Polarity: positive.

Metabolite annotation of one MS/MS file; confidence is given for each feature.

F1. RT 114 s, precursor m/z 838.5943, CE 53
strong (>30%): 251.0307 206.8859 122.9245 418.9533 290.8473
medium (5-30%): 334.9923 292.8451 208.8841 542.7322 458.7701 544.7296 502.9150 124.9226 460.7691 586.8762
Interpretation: Unknown.

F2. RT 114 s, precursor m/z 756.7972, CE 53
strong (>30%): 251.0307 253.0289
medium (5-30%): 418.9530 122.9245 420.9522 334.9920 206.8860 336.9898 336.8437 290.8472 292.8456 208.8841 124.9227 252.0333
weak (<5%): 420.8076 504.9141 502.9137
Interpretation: No confident match or formula.

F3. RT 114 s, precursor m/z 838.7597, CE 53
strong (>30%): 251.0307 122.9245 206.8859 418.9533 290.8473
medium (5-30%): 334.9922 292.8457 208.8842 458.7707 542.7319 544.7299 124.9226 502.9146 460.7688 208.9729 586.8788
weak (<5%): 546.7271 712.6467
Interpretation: No confident match or formula.

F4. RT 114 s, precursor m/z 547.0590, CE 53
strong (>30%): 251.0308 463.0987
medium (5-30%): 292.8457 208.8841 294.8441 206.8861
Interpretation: Unknown.

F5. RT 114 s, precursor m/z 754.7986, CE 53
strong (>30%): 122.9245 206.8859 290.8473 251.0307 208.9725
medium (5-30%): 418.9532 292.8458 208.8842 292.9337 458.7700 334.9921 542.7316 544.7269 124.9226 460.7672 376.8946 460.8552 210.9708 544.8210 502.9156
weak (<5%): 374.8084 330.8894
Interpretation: Unassigned.
